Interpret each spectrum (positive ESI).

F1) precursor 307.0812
111.0075 : 43.4 "C5H3O3+" | 126.0371 : 16.3 | 127.0396 : 11.2 | 135.0439 : 8.5 "C8H7O2+" | 144.0472 : 36.6 | 149.0605 : 15.5 | 161.0598 : 12.0 "C10H9O2+" | 163.0383 : 56.2 "C9H7O3+" | 177.0539 : 89.5 "C10H9O3+" | 178.0584 : 9.4 | 179.0704 : 11.1 "C10H11O3+" | 197.0578 : 8.9 | 201.0544 : 45.0 "C12H9O3+" | 202.0580 : 8.1 | 203.0708 : 8.7 "C12H11O3+" | 205.0490 : 61.3 "C11H9O4+" | 219.0655 : 7.6 "C12H11O4+ loss of C3H4O3" | 229.0489 : 100.0 "C13H9O4+ loss of C2H6O3" | 230.0527 : 14.5 | 243.0639 : 11.8 "C14H11O4+ loss of CH2O2 + H2O" | 247.0600 : 43.1 "C13H11O5+ loss of C2H4O2" | 289.0698 : 15.8 "C15H13O6+ loss of H2O"
Best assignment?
Likely formula C15H14O7 ([M+H]+, ion C15H15O7+). Observed at 28 s.

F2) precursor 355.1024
135.0433 : 13.8 "C8H7O2+" | 139.0756 : 8.4 | 145.0281 : 11.6 "C9H5O2+" | 163.0387 : 100.0 "C9H7O3+" | 164.0415 : 7.6
Which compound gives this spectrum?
[M+H]+ of Chlorogenic Acid (C16H18O9); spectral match. O=C(C=Cc1ccc(O)c(O)c1)OC1CC(O)(C(=O)O)CC(O)C1O Alternative with the same formula: Cryptochlorogenic acid (O=C(C=Cc1ccc(O)c(O)c1)OC1C(O)CC(O)(C(=O)O)CC1O). Belongs to Organooxygen compounds. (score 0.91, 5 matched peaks). Observed at 30 s.

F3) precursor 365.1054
97.0279 : 4.4 "C5H5O2+" | 127.0374 : 5.5 | 129.0556 : 6.2 | 130.0643 : 4.5 | 133.0620 : 7.1 "C7H10NaO+" | 145.0487 : 6.8 "C6H9O4+" | 161.0276 : 8.0 | 162.0435 : 4.4 | 164.0355 : 5.1 | 165.0395 : 5.6 "C5H9O6+" | 185.0411 : 35.8 "C6H10NaO5+" | 191.0382 : 6.6 | 192.0501 : 6.7 | 200.0462 : 8.1 | 201.0517 : 10.9 | 203.0519 : 100.0 "C6H12NaO6+" | 204.0553 : 9.0 | 205.0615 : 6.8 | 223.0661 : 7.8 | 239.0416 : 5.1 | 265.0751 : 11.6 | 365.1053 : 55.5 "C12H22NaO11+ (precursor)"
Best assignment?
Composition C12H22NaO11+; not identified further. Observed at 31 s.

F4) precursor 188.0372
85.0103 : 10.7 "C4H5S+" | 85.0284 : 5.1 "C4H5O2+" | 91.0550 : 3.1 | 111.0137 : 13.5 "C5H5NS+•" | 112.0208 : 15.7 "C5H6NS+ loss of C2H4O3" | 113.0289 : 4.0 | 114.0555 : 10.6 "C5H8NO2+ loss of C2H2OS" | 128.0490 : 11.1 | 129.0464 : 4.1 | 139.0088 : 3.8 | 140.0163 : 10.6 "C6H6NOS+ loss of CH4O2" | 146.0596 : 10.6 | 152.0157 : 10.9 "C7H6NOS+ loss of 2 H2O" | 157.0199 : 11.1 | 158.0264 : 11.7 "C6H8NO2S+ loss of CH2O" | 170.0269 : 57.7 "C7H8NO2S+ loss of H2O" | 171.0298 : 6.4 | 188.0370 : 100.0 "C7H10NO3S+ (precursor)"
Identity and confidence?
Likely formula C7H9NO3S ([M+H]+, ion C7H10NO3S+). Observed at 35 s.
Possible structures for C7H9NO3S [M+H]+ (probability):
  5-(2-hydroxyethyl)-4-methyl-1,3-thiazole-2-carboxylic acid, Cc1nc(C(=O)O)sc1CCO, p=18%
  Nc1sc(CCO)cc1C(=O)O (in silico), p=3%
  other, p=79%

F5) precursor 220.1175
70.0293 : 13.6 "C3H4NO+" | 85.0660 : 10.4 | 90.0557 : 42.0 "C3H8NO2+" | 95.0491 : 28.9 "C6H7O+" | 96.0817 : 17.7 | 98.0240 : 54.7 "C4H4NO2+" | 103.0747 : 6.2 "C5H11O2+ (piece *C(O)C(C)(C)CO)" | 110.9766 : 5.8 | 113.0589 : 12.2 "C6H9O2+" | 116.0340 : 15.1 "C4H6NO3+ (piece *C(=O)NCCC(=O)O)" | 116.9861 : 5.5 | 124.0754 : 100.0 "C7H10NO+ loss of C2H8O4" | 125.0787 : 11.8 | 128.9868 : 6.1 | 130.0866 : 6.7 "C6H12NO2+ loss of C3H6O3" | 142.0857 : 31.7 "C7H12NO2+ loss of C2H6O3" | 144.0656 : 8.8 "C6H10NO3+ loss of C3H8O2" | 146.9942 : 5.4 | 160.1008 : 7.0 | 166.0839 : 9.6 | 184.0960 : 27.1 "C9H14NO3+ loss of 2 H2O" | 202.1064 : 34.5 "C9H16NO4+ loss of H2O"
What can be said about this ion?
C9H17NO5, seen as [M+H]+; assigned to pantothenic acid, CC(C)(CO)C(O)C(=O)NCCC(=O)O. Likely class: Organooxygen compounds. Observed at 36 s.
Possible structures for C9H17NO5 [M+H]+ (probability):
  pantothenic acid, CC(C)(CO)C(O)C(=O)NCCC(=O)O, p=93%
  other, p=7%

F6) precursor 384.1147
136.0612 : 8.5 "C5H6N5+ protonated adenine" | 162.0770 : 16.1 "C7H8N5+" | 188.0556 : 6.6 | 192.0513 : 11.5 "C7H6N5O2+" | 203.0518 : 24.6 | 205.0677 : 14.2 | 206.0675 : 11.3 "C8H8N5O2+" | 234.0617 : 12.1 "C9H8N5O3+" | 252.0724 : 100.0 "C9H10N5O4+ (piece *n1cnc2c(NC(CC(=O)O)C(=O)O)ncnc21)" | 253.0748 : 8.0
Which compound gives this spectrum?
Neutral formula C14H17N5O8 ([M+H]+); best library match S-N6-succinyladenosine, SMILES O=C(O)CC(Nc1ncnc2c1ncn2C1OC(CO)C(O)C1O)C(=O)O. Belongs to Nucleosides, nucleotides, and analogues > Purine nucleosides. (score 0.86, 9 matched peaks). Observed at 40 s.

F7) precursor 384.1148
136.0617 : 7.8 "C5H6N5+" | 162.0770 : 19.2 "C7H8N5+" | 188.0555 : 8.9 | 192.0504 : 10.2 | 203.0522 : 39.6 | 205.0673 : 21.4 | 206.0675 : 8.8 "C8H8N5O2+" | 234.0606 : 12.7 | 252.0724 : 100.0 "C9H10N5O4+" | 253.0742 : 9.9
Identity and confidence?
Level 3: C14H17N5O8 | [M+H]+ | S-N6-succinyladenosine or isomer | n1cnc(NC(CC(=O)O)C(=O)O)c2ncn(C3OC(CO)C(O)C3O)c12. Belongs to Nucleosides, nucleotides, and analogues / Purine nucleosides. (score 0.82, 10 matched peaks). Observed at 41 s.

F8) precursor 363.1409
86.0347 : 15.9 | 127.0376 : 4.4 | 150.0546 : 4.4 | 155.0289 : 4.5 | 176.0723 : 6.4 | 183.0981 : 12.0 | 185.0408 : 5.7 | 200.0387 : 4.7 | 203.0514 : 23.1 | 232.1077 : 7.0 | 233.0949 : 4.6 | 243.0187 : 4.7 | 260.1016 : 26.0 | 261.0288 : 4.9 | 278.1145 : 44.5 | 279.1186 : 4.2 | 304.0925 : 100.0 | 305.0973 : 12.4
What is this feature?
Unassigned. Observed at 42 s.

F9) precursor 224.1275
91.0530 : 7.2 "C7H7+" | 98.9736 : 6.0 | 103.0536 : 22.5 "C8H7+" | 105.0691 : 29.8 "C8H9+" | 107.0484 : 13.4 "C7H7O+" | 115.0508 : 5.1 | 117.0718 : 4.8 | 118.0653 : 29.5 "C8H8N+" | 120.0809 : 11.1 "C8H10N+" | 127.0390 : 7.9 "C6H7O3+ loss of C6H11N" | 128.0618 : 7.5 | 130.0659 : 15.2 | 131.0703 : 9.3 "C6H11O3+ loss of C6H7N" | 143.0891 : 7.1 | 160.1113 : 100.0 "C11H14N+ loss of CH2O2 + H2O" | 161.1106 : 7.9 | 178.1225 : 32.0 "C11H16NO+ loss of CH2O2"
Which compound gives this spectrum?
Composition C12H18NO3+; not identified further. Likely class: Carboxylic acids and derivatives. Observed at 48 s.

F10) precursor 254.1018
74.0251 : 11.7 | 91.0539 : 33.1 "C7H7+" | 115.0528 : 8.7 | 117.0693 : 52.0 "C9H9+" | 118.0719 : 4.6 | 128.0624 : 15.6 "C10H8+•" | 129.0694 : 92.4 "C10H9+" | 130.0721 : 7.7 | 135.0798 : 34.7 "C9H11O+" | 144.0803 : 85.0 "C10H10N+" | 145.0645 : 16.1 "C10H9O+" | 145.0824 : 8.6 | 146.0950 : 21.9 | 154.0651 : 21.5 "C11H8N+" | 155.0604 : 13.5 | 157.0633 : 4.7 | 162.0911 : 4.4 "C10H12NO+ loss of C2H4O4" | 172.0753 : 100.0 "C11H10NO+ loss of CH6O4" | 173.0593 : 13.4 "C11H9O2+ loss of CH7NO3" | 190.0853 : 56.4 "C11H12NO2+ loss of CH2O2 + H2O" | 191.0912 : 5.9 | 208.0948 : 10.5
What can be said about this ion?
Composition C12H16NO5+; not identified further. Possibly formed in the source. Observed at 62 s.

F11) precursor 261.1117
95.0485 : 18.4 "C6H7O+" | 105.0697 : 16.1 "C8H9+" | 107.0842 : 9.6 | 108.0564 : 15.0 "C7H8O+•" | 119.0844 : 12.9 "C9H11+" | 123.0803 : 100.0 "C8H11O+" | 124.0839 : 10.2 | 128.0616 : 12.5 "C10H8+•" | 129.0694 : 13.1 "C10H9+" | 131.0848 : 13.0 "C10H11+" | 135.0803 : 16.3 "C9H11O+" | 141.0691 : 17.0 "C11H9+" | 142.0759 : 11.2 | 143.0845 : 26.9 "C11H11+" | 155.0841 : 14.9 | 156.0933 : 73.9 "C12H12+•" | 157.0984 : 18.0 | 159.0796 : 11.0 "C11H11O+" | 169.0651 : 10.1 "C12H9O+ loss of C3H8O3" | 171.1161 : 38.1 "C13H15+ loss of C2H2O4" | 184.0884 : 14.1 "C13H12O+•" | 199.1111 : 42.7 "C14H15O+ loss of CH2O3"
What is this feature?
Composition C15H17O4+; not identified further. Observed at 115 s.

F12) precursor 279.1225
105.0705 : 25.7 "C8H9+" | 107.0861 : 26.3 "C8H11+" | 108.0569 : 19.3 "C7H8O+•" | 119.0848 : 29.9 "C9H11+" | 123.0803 : 97.8 "C8H11O+" | 129.0690 : 19.7 "C10H9+" | 131.0843 : 18.7 "C10H11+" | 135.0814 : 28.5 | 141.0697 : 16.9 "C11H9+" | 143.0850 : 30.1 "C11H11+" | 145.1011 : 22.8 "C11H13+" | 156.0933 : 100.0 "C12H12+•" | 157.0971 : 25.1 | 159.1151 : 29.4 | 171.1164 : 61.6 "C13H15+" | 172.0884 : 31.1 "C12H12O+•" | 184.0888 : 21.1 | 187.1119 : 28.9 "C13H15O+ loss of C2H4O4" | 197.0956 : 19.0 "C14H13O+ loss of CH6O4" | 199.1112 : 88.5 "C14H15O+ loss of CH4O4" | 215.1056 : 29.8 "C14H15O2+ loss of CH2O2 + H2O" | 217.1232 : 17.7
Which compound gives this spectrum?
Likely formula C15H18O5 ([M+H]+, ion C15H19O5+). Observed at 115 s.

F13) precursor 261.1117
95.0498 : 14.3 "C6H7O+" | 95.0852 : 12.3 "C7H11+" | 105.0686 : 15.7 "C8H9+" | 107.0852 : 13.7 "C8H11+" | 108.0571 : 17.1 "C7H8O+•" | 117.0709 : 11.2 | 119.0849 : 11.6 "C9H11+" | 123.0799 : 100.0 "C8H11O+" | 128.0605 : 11.4 | 129.0687 : 16.1 "C10H9+" | 131.0835 : 12.1 | 141.0690 : 21.3 "C11H9+" | 142.0755 : 10.5 | 143.0850 : 25.9 "C11H11+" | 155.0839 : 11.7 | 156.0933 : 83.7 "C12H12+•" | 157.0978 : 14.9 | 159.0797 : 13.0 "C11H11O+" | 159.1169 : 11.0 "C12H15+" | 171.1163 : 41.1 "C13H15+ loss of C2H2O4" | 184.0882 : 16.8 "C13H12O+•" | 199.1114 : 38.7 "C14H15O+ loss of CH2O3"
Which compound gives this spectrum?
Composition C15H17O4+; not identified further. Observed at 116 s.

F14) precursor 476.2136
95.0498 : 6.7 "C6H7O+" | 111.0437 : 7.0 "C6H7O2+" | 123.0798 : 36.9 "C8H11O+" | 171.1171 : 23.0 "C13H15+" | 187.1118 : 10.5 "C13H15O+" | 189.1269 : 12.9 "C13H17O+" | 199.1114 : 100.0 "C14H15O+" | 200.1152 : 21.1 | 201.1191 : 6.5 | 215.1062 : 32.2 "C14H15O2+" | 216.1080 : 6.6 | 217.1216 : 71.2 "C14H17O2+" | 218.1255 : 14.2 | 227.0738 : 7.0 | 233.1159 : 6.9 "C14H17O3+" | 243.1015 : 12.3 "C15H15O3+" | 249.0695 : 26.2 | 261.1126 : 59.4 "C15H17O4+" | 262.1150 : 10.8 | 279.1222 : 12.0 "C15H19O5+" | 309.1001 : 10.4 | 437.1817 : 12.3
Best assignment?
Likely formula C21H30O11 ([M+NH4]+, ion C21H34NO11+). Observed at 117 s.
Possible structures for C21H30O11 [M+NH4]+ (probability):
  CC(C=CC1(O)C2(C)CC(OC3OC(CO)C(O)C(O)C3O)CC1(C)C(=O)O2)=CC(=O)O, p=20%
  CC1C(OC2OC(CO)C(O)C(O)C2O)CCC2(C)C(O)c3ccoc3C(O)(C(=O)O)C12, p=15%
  CC(C=CC1(O)C2(C)CC(OCC3OC(O)C(O)C(O)C3O)CC1(C)C(=O)O2)=CC(=O)O, p=14%
  other, p=51%

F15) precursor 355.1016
135.0433 : 13.0 "C8H7O2+" | 145.0281 : 10.9 "C9H5O2+" | 163.0385 : 100.0 "C9H7O3+" | 164.0415 : 8.5
Which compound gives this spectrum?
[M+H]+ of Chlorogenic Acid (C16H18O9); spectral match. c1cc(O)c(O)cc1C=CC(=O)OC1CC(O)(C(=O)O)CC(O)C1O Ambiguous: Cryptochlorogenic acid (O=C(C=Cc1ccc(O)c(O)c1)OC1C(O)CC(O)(C(=O)O)CC1O) fits too. (Organooxygen compounds). Observed at 125 s.

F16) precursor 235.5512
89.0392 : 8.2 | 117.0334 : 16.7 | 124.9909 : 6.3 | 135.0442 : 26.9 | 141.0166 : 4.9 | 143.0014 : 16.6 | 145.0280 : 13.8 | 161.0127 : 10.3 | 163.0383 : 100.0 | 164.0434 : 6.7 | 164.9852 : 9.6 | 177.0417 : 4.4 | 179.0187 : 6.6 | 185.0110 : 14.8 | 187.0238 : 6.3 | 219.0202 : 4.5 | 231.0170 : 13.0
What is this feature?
No confident match or formula. Observed at 129 s.

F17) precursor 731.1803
163.0387 : 29.8 "C9H7O3+" | 164.0420 : 4.0 | 374.0766 : 5.3 | 375.1251 : 7.6 "C14H24NaO10+" | 377.0842 : 100.0 | 378.0882 : 18.0
Best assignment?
Composition C32H36NaO18+; not identified further. Likely class: Organooxygen compounds. Observed at 129 s.

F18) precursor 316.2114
81.0710 : 11.3 | 84.0804 : 7.4 "C5H10N+" | 102.0912 : 100.0 "C5H12NO+" | 103.0949 : 4.8 | 115.0385 : 13.3 "C5H7O3+" | 123.1164 : 39.1 "C9H15+" | 128.1066 : 9.4 "C7H14NO+" | 316.2117 : 20.4 "C16H30NO5+ (precursor)"
Which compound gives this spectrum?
Likely formula C16H29NO5 ([M+H]+, ion C16H30NO5+). Likely class: Fatty Acyls. Observed at 141 s.
Possible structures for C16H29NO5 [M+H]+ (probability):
  COC(=O)CCC(=O)OCCN1C(C)(C)CC(O)CC1(C)C, p=11%
  CC1(C)CC(OC(=O)CCCC(=O)O)CC(C)(C)N1CCO (in silico), p=3%
  COC(=O)CCC(=O)OC1CC(C)(C)N(CCO)C(C)(C)C1 (in silico), p=3%
  other, p=83%

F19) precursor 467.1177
85.0272 : 4.4 "C4H5O2+" | 123.0441 : 15.7 "C7H7O2+" | 139.0390 : 4.1 "C7H7O3+" | 149.0225 : 30.8 "C8H5O3+" | 153.0180 : 46.9 "C7H5O4+" | 154.0227 : 5.8 | 167.0353 : 8.5 | 179.0324 : 4.0 "C9H7O4+" | 195.0286 : 20.1 "C9H7O5+" | 217.0487 : 4.3 "C12H9O4+" | 231.0646 : 39.2 "C13H11O4+" | 232.0370 : 11.8 "C12H8O5+•" | 232.0671 : 5.1 | 235.0589 : 6.4 "C12H11O5+" | 241.0508 : 6.7 | 245.0444 : 43.2 "C13H9O5+" | 246.0494 : 6.8 | 259.0592 : 81.9 "C14H11O5+" | 260.0628 : 17.8 | 287.0539 : 24.5 "C15H11O6+" | 305.0649 : 100.0 "C15H13O7+" | 306.0680 : 20.6
Annotation?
Taxifolin 7-glucoside, O=C1c2c(O)cc(OC3OC(CO)C(O)C(O)C3O)cc2OC(c2ccc(O)c(O)c2)C1O or a close isomer (C21H22O12, [M+H]+). Likely class: Flavonoids. Observed at 144 s.
Possible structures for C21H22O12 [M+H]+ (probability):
  Taxifolin 7-glucoside, O=C1c2c(O)cc(OC3OC(CO)C(O)C(O)C3O)cc2OC(c2ccc(O)c(O)c2)C1O, p=9%
  Taxifolin-3-glucoside, O=C1c2c(O)cc(O)cc2OC(c2ccc(O)c(O)c2)C1OC1OC(CO)C(O)C(O)C1O, p=5%
  O=C1c2c(O)cc(O)cc2OC(c2ccc(O)c(OC3OC(CO)C(O)C(O)C3O)c2)C1O, p=4%
  other, p=82%

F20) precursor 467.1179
123.0434 : 10.2 "C7H7O2+" | 127.0379 : 4.8 | 149.0226 : 12.7 "C8H5O3+" | 153.0178 : 18.2 "C7H5O4+" | 167.0347 : 6.9 | 195.0274 : 10.7 "C9H7O5+" | 217.0488 : 6.6 | 231.0670 : 12.0 | 232.0365 : 16.0 | 235.0605 : 7.4 | 241.0478 : 4.2 "C14H9O4+" | 245.0434 : 34.4 | 246.0477 : 6.3 | 259.0597 : 32.5 "C14H11O5+" | 260.0633 : 6.7 | 287.0548 : 14.9 "C15H11O6+" | 305.0648 : 100.0 "C15H13O7+" | 306.0688 : 13.4
Best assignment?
[M+H]+ of C21H22O12. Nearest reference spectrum Taxifolin 7-glucoside, O=C1c2c(O)cc(OC3OC(CO)C(O)C(O)C3O)cc2OC(c2ccc(O)c(O)c2)C1O; the fit is partial, so an isomer is as likely. The spectrum does not separate it from Taxifolin-3-glucoside (O=C1c2c(O)cc(O)cc2OC(c2ccc(O)c(O)c2)C1OC1OC(CO)C(O)C(O)C1O). Compound class: Phenylpropanoids and polyketides / Flavonoids. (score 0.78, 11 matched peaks). Observed at 146 s.

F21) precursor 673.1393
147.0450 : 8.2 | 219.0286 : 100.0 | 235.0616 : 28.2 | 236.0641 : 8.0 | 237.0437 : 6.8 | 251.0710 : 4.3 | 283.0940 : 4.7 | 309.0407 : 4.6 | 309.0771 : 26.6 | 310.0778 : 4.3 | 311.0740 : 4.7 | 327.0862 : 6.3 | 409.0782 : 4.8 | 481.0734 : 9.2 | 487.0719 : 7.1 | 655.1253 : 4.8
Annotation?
Not annotated. Observed at 148 s.

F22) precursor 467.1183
217.0494 : 7.3 "C12H9O4+" | 232.0359 : 25.2 "C12H8O5+•" | 235.0600 : 10.0 "C12H11O5+" | 245.0436 : 54.4 "C13H9O5+" | 246.0480 : 8.7 | 259.0604 : 7.7 "C14H11O5+" | 287.0547 : 4.7 "C15H11O6+" | 305.0651 : 100.0 "C15H13O7+" | 306.0691 : 18.9
Annotation?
Likely formula C21H22O12 ([M+H]+, ion C21H23O12+). Observed at 156 s.

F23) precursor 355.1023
135.0439 : 12.0 "C8H7O2+" | 145.0277 : 16.1 "C9H5O2+" | 159.1008 : 5.1 | 163.0385 : 100.0 "C9H7O3+" | 164.0422 : 4.7
Identity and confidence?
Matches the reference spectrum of Chlorogenic Acid. Formula C16H18O9, ion [M+H]+, structure O=C(C=Cc1ccc(O)c(O)c1)OC1CC(O)(C(=O)O)CC(O)C1O. The isomer Cryptochlorogenic acid (O=C(C=Cc1ccc(O)c(O)c1)OC1C(O)CC(O)(C(=O)O)CC1O) fits about as well. Belongs to Organooxygen compounds. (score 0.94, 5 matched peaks). Observed at 159 s.

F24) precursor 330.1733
69.0357 : 6.9 | 93.0690 : 7.8 "C7H9+" | 107.0851 : 16.4 "C8H11+" | 121.1004 : 35.6 "C9H13+" | 125.0963 : 24.9 "C8H13O+" | 131.0858 : 7.4 "C10H11+" | 133.1004 : 6.7 "C10H13+" | 135.0797 : 18.3 "C9H11O+" | 135.1153 : 9.8 | 147.1159 : 7.8 "C11H15+" | 149.0961 : 21.4 "C10H13O+" | 153.0897 : 9.6 "C9H13O2+" | 163.1468 : 9.9 "C12H19+" | 165.1272 : 12.9 "C11H17O+" | 167.1063 : 46.7 "C10H15O2+" | 173.1327 : 36.5 "C13H17+" | 174.1331 : 6.8 | 191.1430 : 100.0 "C13H19O+" | 192.1453 : 13.1 | 197.0978 : 8.8 | 209.1527 : 30.8 "C13H21O2+" | 241.1246 : 41.3 "C13H21O2S+ loss of C3H7NO2"
Which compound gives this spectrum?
Composition C16H28NO4S+; not identified further. Observed at 167 s.

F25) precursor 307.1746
67.0556 : 20.5 | 81.0699 : 8.4 "C6H9+" | 83.0859 : 8.8 "C6H11+" | 84.0819 : 8.1 | 85.0289 : 15.3 "C4H5O2+" | 85.0661 : 4.6 | 97.0288 : 4.1 "C5H5O2+" | 102.0910 : 7.4 | 109.1009 : 100.0 "C8H13+" | 110.1048 : 6.2 | 111.0808 : 4.1 "C7H11O+" | 127.0388 : 7.8 "C6H7O3+" | 127.1124 : 17.2 "C8H15O+" | 143.0934 : 5.2 | 145.0497 : 10.3 "C6H9O4+" | 147.0446 : 4.7 "C9H7O2+" | 149.0209 : 8.9 | 153.0173 : 6.1 "C7H5O4+" | 177.0045 : 4.9 | 202.1066 : 9.2
Identity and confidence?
Composition C14H27O7+; not identified further. Observed at 175 s.

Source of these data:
Source: Malus domestica
MS platform: maXis
Preparation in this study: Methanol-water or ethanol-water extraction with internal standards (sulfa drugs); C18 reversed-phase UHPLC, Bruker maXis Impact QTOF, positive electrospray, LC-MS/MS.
Sample metadata: method: maXis Impact HD, C18, positive; strain: Fuji; extract: ethanol-water (9:1); material: apple cider
MassIVE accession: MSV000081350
